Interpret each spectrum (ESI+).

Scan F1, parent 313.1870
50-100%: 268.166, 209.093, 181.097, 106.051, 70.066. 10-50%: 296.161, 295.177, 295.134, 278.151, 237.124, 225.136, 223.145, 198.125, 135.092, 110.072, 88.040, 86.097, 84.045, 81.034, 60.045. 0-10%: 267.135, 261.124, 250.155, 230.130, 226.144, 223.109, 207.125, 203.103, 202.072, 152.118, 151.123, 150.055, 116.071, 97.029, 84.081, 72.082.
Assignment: Unassigned. Observed at 5.3 min.

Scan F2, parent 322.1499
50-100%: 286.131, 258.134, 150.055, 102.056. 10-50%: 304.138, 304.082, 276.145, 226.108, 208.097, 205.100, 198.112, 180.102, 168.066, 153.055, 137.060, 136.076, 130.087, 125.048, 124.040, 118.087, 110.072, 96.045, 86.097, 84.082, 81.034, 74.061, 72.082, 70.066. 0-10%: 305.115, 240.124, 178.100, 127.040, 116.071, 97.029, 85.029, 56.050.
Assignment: Likely formula C13H23NO8 ([M+H]+, ion C13H24NO8+). Observed at 5.3 min.
Peak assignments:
56.050 C3H6N+
70.066 C4H8N+
72.082 C4H10N+
74.061 C3H8NO+
81.034 C5H5O+
84.082 C5H10N+
85.029 C4H5O2+
86.097 C5H12N+
96.045 C5H6NO+
97.029 C5H5O2+
102.056 C4H8NO2+
116.071 C5H10NO2+
118.087 C5H12NO2+
124.040 C6H6NO2+
125.048 C6H7NO2+•
127.040 C6H7O3+
130.087 C6H12NO2+
136.076 C8H10NO+
137.060 C8H9O2+
150.055 C8H8NO2+
153.055 C8H9O3+
168.066 C8H10NO3+
180.102 C10H14NO2+
226.108 C11H16NO4+
240.124 C12H18NO4+
258.134 C12H20NO5+
276.145 C12H22NO6+
286.131 C13H20NO6+

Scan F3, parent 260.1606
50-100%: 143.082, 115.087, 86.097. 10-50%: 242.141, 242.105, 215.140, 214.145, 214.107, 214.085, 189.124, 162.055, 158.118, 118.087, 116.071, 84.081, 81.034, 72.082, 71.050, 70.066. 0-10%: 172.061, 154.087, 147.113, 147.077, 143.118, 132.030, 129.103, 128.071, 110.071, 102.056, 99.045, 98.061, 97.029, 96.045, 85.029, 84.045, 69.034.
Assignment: Likely formula C11H21N3O4 ([M+H]+, ion C11H22N3O4+). Observed at 5.4 min.
Structure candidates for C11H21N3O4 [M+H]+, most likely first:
Ala-Ala-Val, CC(N)C(=O)NC(C)C(=O)NC(C(=O)O)C(C)C: 30%
something else: 70%
Peak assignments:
69.034 C4H5O+
70.066 C4H8N+
71.050 C4H7O+
72.082 C4H10N+
81.034 C5H5O+
84.045 C4H6NO+
84.081 C5H10N+
85.029 C4H5O2+
86.097 C5H12N+
96.045 C5H6NO+
97.029 C5H5O2+
98.061 C5H8NO+
99.045 C5H7O2+
102.056 C4H8NO2+
110.071 C5H8N3+
115.087 C5H11N2O+
116.071 C5H10NO2+
118.087 C5H12NO2+
128.071 C6H10NO2+
129.103 C6H13N2O+
132.030 C4H6NO4+
143.082 C6H11N2O2+
143.118 C7H15N2O+
147.077 C5H11N2O3+
147.113 C6H15N2O2+
154.087 C8H12NO2+
158.118 C8H16NO2+
172.061 C7H10NO4+
189.124 C8H17N2O3+
215.140 C10H19N2O3+

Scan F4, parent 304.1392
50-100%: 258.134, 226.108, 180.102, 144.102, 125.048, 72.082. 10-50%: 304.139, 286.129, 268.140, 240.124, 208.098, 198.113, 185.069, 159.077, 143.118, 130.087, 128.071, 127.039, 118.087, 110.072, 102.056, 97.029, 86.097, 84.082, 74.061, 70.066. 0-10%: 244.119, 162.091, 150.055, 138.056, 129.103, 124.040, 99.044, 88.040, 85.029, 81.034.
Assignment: Ion formula C13H22NO7+; adduct and structure open. Observed at 5.4 min.
Peak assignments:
70.066 C4H8N+
72.082 C4H10N+
74.061 C3H8NO+
81.034 C5H5O+
84.082 C5H10N+
85.029 C4H5O2+
86.097 C5H12N+
88.040 C3H6NO2+
97.029 C5H5O2+
99.044 C5H7O2+
102.056 C4H8NO2+
118.087 C5H12NO2+
124.040 C6H6NO2+
125.048 C6H7NO2+•
127.039 C6H7O3+
128.071 C6H10NO2+
130.087 C6H12NO2+
138.056 C7H8NO2+
144.102 C7H14NO2+
150.055 C8H8NO2+
162.091 C10H12NO+
180.102 C10H14NO2+
185.069 C8H11NO4+•
198.113 C10H16NO3+
208.098 C11H14NO3+
226.108 C11H16NO4+
240.124 C12H18NO4+
244.119 C11H18NO5+
258.134 C12H20NO5+
286.129 C13H20NO6+
304.139 precursor

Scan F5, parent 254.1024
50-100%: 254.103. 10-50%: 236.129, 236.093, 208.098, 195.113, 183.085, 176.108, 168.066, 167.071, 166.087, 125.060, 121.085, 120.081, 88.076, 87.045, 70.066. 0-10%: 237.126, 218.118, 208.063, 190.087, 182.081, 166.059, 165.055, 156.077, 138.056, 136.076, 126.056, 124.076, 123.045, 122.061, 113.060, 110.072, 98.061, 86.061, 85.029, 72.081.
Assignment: Likely formula C12H15NO5 ([M+H]+, ion C12H16NO5+). Observed at 5.3 min.
Peak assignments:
70.066 C4H8N+
72.081 C4H10N+
85.029 C4H5O2+
86.061 C4H8NO+
87.045 C4H7O2+
88.076 C4H10NO+
98.061 C5H8NO+
113.060 C6H9O2+
120.081 C8H10N+
122.061 C7H8NO+
123.045 C7H7O2+
124.076 C7H10NO+
125.060 C7H9O2+
126.056 C6H8NO2+
136.076 C8H10NO+
138.056 C7H8NO2+
165.055 C9H9O3+
166.087 C9H12NO2+
167.071 C9H11O3+
168.066 C8H10NO3+
176.108 C11H14NO+
182.081 C9H12NO3+
190.087 C11H12NO2+
208.098 C11H14NO3+
236.093 C12H14NO4+
254.103 precursor

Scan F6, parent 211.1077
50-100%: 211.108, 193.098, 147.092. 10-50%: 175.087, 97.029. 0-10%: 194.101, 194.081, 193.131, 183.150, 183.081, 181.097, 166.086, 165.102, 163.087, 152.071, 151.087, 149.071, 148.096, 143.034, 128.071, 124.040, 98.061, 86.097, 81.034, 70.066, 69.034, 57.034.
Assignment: Ion formula C10H15N2O3+; adduct and structure open. Observed at 5.4 min.
Peak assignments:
69.034 C4H5O+
86.097 C5H12N+
97.029 C5H5O2+
147.092 C9H11N2+
151.087 C8H11N2O+
165.102 C9H13N2O+
175.087 C10H11N2O+
193.098 C10H13N2O2+
211.108 precursor

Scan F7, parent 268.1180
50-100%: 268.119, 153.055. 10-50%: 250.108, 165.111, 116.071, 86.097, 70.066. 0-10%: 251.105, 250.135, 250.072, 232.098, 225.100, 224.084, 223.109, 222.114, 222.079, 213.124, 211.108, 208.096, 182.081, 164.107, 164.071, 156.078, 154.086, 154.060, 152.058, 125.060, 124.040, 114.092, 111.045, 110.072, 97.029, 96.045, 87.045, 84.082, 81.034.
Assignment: Ion formula C13H18NO5+; adduct and structure open. Observed at 5.3 min.
Peak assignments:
70.066 C4H8N+
86.097 C5H12N+
87.045 C4H7O2+
116.071 C5H10NO2+
125.060 C7H9O2+
153.055 C8H9O3+
164.071 C9H10NO2+
164.107 C10H14NO+
222.114 C12H16NO3+
250.108 C13H16NO4+
268.119 precursor

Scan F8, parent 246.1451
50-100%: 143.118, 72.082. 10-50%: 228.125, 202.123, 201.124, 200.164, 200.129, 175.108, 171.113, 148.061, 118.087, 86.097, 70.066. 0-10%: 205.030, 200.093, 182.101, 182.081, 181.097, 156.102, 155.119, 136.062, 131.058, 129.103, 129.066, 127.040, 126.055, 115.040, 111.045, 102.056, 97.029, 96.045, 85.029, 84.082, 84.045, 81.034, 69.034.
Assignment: Likely formula C10H19N3O4 ([M+H]+, ion C10H20N3O4+). Observed at 5.3 min.
Peak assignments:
69.034 C4H5O+
70.066 C4H8N+
72.082 C4H10N+
81.034 C5H5O+
84.045 C4H6NO+
84.082 C5H10N+
86.097 C5H12N+
97.029 C5H5O2+
102.056 C4H8NO2+
111.045 C6H7O2+
118.087 C5H12NO2+
126.055 C6H8NO2+
129.103 C6H13N2O+
143.118 C7H15N2O+
148.061 C5H10NO4+
155.119 C8H15N2O+
171.113 C8H15N2O2+
175.108 C7H15N2O3+
182.081 C9H12NO3+
200.093 C9H14NO4+
201.124 C9H17N2O3+

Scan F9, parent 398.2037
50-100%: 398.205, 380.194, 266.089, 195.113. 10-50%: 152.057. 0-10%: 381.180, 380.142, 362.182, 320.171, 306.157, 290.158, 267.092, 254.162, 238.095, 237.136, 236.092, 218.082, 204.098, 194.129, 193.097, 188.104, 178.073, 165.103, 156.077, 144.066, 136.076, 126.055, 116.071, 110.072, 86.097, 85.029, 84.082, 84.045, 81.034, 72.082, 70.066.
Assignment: Formula only (level 4): ion C17H28N5O6+; adduct uncertain. Observed at 5.3 min.
Peak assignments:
70.066 C4H8N+
110.072 C5H8N3+
152.057 C5H6N5O+
188.104 C7H14N3O3+
195.113 C10H15N2O2+
238.095 C9H12N5O3+
266.089 C10H12N5O4+
306.157 C14H20N5O3+
380.194 C17H26N5O5+
381.180 C17H25N4O6+
398.205 precursor

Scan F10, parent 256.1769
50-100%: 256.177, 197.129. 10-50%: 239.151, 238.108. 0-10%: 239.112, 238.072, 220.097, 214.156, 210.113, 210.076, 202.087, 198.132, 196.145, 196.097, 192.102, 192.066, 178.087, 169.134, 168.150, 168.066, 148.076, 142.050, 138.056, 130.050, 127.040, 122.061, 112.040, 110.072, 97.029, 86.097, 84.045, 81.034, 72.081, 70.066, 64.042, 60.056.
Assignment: Likely formula C11H21N5O2 ([M+H]+, ion C11H22N5O2+). Class: Carboxylic acids and derivatives. Observed at 5.3 min.
Peak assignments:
70.066 C4H8N+
97.029 C5H5O2+
112.040 C5H6NO2+
169.134 C9H17N2O+
197.129 C10H17N2O2+
239.151 C11H19N4O2+
256.177 precursor

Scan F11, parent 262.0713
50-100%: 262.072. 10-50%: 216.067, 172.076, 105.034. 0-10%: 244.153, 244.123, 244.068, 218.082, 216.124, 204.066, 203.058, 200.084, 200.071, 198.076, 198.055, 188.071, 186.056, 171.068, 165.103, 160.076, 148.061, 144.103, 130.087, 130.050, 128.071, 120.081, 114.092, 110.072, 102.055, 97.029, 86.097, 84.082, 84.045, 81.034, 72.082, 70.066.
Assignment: Best ion formula, uncertain: C13H12NO5+. Observed at 5.3 min.
Peak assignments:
81.034 C5H5O+
84.045 C4H6NO+
97.029 C5H5O2+
105.034 C7H5O+
130.050 C5H8NO3+
160.076 C10H10NO+
172.076 C11H10NO+
186.056 C11H8NO2+
188.071 C11H10NO2+
198.055 C12H8NO2+
200.071 C12H10NO2+
204.066 C11H10NO3+
216.067 C12H10NO3+
218.082 C12H12NO3+
262.072 precursor

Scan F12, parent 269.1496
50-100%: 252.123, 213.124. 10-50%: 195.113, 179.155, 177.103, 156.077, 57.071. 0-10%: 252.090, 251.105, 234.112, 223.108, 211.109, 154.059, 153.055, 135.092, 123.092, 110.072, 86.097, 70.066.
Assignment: Best ion formula, uncertain: C13H21N2O4+. Observed at 5.3 min.
Peak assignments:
57.071 C4H9+
70.066 C4H8N+
123.092 C7H11N2+
135.092 C8H11N2+
177.103 C10H13N2O+
179.155 C11H19N2+
195.113 C10H15N2O2+
213.124 C10H17N2O3+
252.123 C13H18NO4+

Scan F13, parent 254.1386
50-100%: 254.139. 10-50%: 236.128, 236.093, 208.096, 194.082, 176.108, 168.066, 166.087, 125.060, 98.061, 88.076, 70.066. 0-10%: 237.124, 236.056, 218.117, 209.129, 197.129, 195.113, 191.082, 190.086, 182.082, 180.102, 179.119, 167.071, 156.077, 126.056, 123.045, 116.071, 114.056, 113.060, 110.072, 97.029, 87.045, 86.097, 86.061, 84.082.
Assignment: Ion formula C13H20NO4+; adduct and structure open. Observed at 5.4 min.
Peak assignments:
70.066 C4H8N+
84.082 C5H10N+
86.061 C4H8NO+
86.097 C5H12N+
87.045 C4H7O2+
88.076 C4H10NO+
97.029 C5H5O2+
98.061 C5H8NO+
113.060 C6H9O2+
114.056 C5H8NO2+
116.071 C5H10NO2+
123.045 C7H7O2+
125.060 C7H9O2+
126.056 C6H8NO2+
166.087 C9H12NO2+
167.071 C9H11O3+
168.066 C8H10NO3+
176.108 C11H14NO+
180.102 C10H14NO2+
182.082 C9H12NO3+
194.082 C10H12NO3+
254.139 precursor

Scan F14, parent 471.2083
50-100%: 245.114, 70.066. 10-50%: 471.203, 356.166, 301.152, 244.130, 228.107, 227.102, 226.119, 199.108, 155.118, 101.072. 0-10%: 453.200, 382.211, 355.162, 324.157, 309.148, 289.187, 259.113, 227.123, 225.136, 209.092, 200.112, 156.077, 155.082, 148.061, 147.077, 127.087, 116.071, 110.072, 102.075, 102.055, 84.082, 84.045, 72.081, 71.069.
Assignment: Likely formula C20H30N4O9 ([M+H]+, ion C20H31N4O9+). Observed at 5.4 min.
Peak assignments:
70.066 C4H8N+
72.081 C4H10N+
84.045 C4H6NO+
84.082 C5H10N+
101.072 C4H9N2O+
102.055 C4H8NO2+
110.072 C5H8N3+
116.071 C5H10NO2+
127.087 C6H11N2O+
147.077 C5H11N2O3+
148.061 C5H10NO4+
155.082 C7H11N2O2+
155.118 C8H15N2O+
156.077 C6H10N3O2+
199.108 C9H15N2O3+
209.092 C10H13N2O3+
226.119 C10H16N3O3+
244.130 C10H18N3O4+
245.114 C10H17N2O5+
355.162 C15H23N4O6+
453.200 C20H29N4O8+

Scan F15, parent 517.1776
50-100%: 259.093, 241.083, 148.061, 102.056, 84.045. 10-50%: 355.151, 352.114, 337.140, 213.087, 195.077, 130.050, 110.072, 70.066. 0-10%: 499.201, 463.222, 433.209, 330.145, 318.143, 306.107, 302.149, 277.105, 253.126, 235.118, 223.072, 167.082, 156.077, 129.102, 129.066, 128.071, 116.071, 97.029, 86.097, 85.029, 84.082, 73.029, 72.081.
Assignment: Ion formula C20H29N4O12+; adduct and structure open. Observed at 5.4 min.
Peak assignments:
70.066 C4H8N+
72.081 C4H10N+
84.045 C4H6NO+
84.082 C5H10N+
85.029 C4H5O2+
97.029 C5H5O2+
102.056 C4H8NO2+
110.072 C5H8N3+
116.071 C5H10NO2+
128.071 C6H10NO2+
129.066 C5H9N2O2+
129.102 C6H13N2O+
130.050 C5H8NO3+
148.061 C5H10NO4+
156.077 C6H10N3O2+
167.082 C8H11N2O2+
195.077 C9H11N2O3+
213.087 C9H13N2O4+
223.072 C10H11N2O4+
235.118 C10H19O6+
241.083 C10H13N2O5+
259.093 C10H15N2O6+
337.140 C16H21N2O6+
355.151 C16H23N2O7+

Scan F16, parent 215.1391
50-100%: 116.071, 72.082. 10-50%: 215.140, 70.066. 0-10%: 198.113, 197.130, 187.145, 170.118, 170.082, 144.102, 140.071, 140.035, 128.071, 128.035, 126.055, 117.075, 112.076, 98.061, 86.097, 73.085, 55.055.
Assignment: C10H18N2O3, seen as [M+H]+. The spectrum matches Valylproline, CC(C)C(N)C(=O)N1CCCC1C(=O)O (MSI level 2). Compound class: Organic acids and derivatives > Carboxylic acids and derivatives. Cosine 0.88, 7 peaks. Observed at 5.3 min.
Peak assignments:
55.055 C4H7+
70.066 C4H8N+ pyrrolinium (proline/pyrrolidine immonium)
72.082 C4H10N+ valine immonium
86.097 C5H12N+
116.071 C5H10NO2+ (*N1CCCC1C(=O)O)
170.082 C8H12NO3+
215.140 precursor

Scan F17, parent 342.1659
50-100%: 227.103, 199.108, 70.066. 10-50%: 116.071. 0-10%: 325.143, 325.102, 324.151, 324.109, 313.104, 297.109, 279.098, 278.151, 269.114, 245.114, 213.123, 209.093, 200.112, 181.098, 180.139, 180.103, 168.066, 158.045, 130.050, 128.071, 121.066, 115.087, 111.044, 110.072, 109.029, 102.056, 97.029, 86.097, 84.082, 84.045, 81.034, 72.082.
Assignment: Ion formula C15H24N3O6+; adduct and structure open. Class: Polypeptides. Observed at 5.4 min.
Peak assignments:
70.066 C4H8N+
86.097 C5H12N+
102.056 C4H8NO2+
116.071 C5H10NO2+
128.071 C6H10NO2+
168.066 C8H10NO3+
181.098 C9H13N2O2+
199.108 C9H15N2O3+
209.093 C10H13N2O3+
227.103 C10H15N2O4+
297.109 C13H17N2O6+

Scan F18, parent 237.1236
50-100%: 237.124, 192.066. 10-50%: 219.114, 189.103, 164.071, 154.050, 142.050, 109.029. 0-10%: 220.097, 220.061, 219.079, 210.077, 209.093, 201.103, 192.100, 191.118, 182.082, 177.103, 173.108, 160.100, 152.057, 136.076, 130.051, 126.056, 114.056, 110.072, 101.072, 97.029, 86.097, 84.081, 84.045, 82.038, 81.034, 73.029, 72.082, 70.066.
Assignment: Ion formula C12H17N2O3+; adduct and structure open. Observed at 5.3 min.
Peak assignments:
70.066 C4H8N+
72.082 C4H10N+
73.029 C3H5O2+
81.034 C5H5O+
84.045 C4H6NO+
84.081 C5H10N+
86.097 C5H12N+
97.029 C5H5O2+
101.072 C4H9N2O+
109.029 C6H5O2+
114.056 C5H8NO2+
126.056 C6H8NO2+
130.051 C5H8NO3+
136.076 C8H10NO+
142.050 C6H8NO3+
154.050 C7H8NO3+
164.071 C9H10NO2+
173.108 C11H13N2+
177.103 C10H13N2O+
182.082 C9H12NO3+
189.103 C11H13N2O+
191.118 C11H15N2O+
192.066 C10H10NO3+
201.103 C12H13N2O+
209.093 C10H13N2O3+
219.114 C12H15N2O2+
220.097 C12H14NO3+
237.124 precursor

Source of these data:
Source given for the study: cereal vinegar sediment (food)
Instrument: Q Exactive HF-X
Study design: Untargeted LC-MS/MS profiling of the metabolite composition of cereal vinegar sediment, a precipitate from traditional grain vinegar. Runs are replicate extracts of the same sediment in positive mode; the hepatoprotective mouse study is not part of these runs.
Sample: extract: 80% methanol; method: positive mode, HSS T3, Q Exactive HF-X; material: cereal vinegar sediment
Data set: LC-MS raw data for cereal vinegar sediments
MassIVE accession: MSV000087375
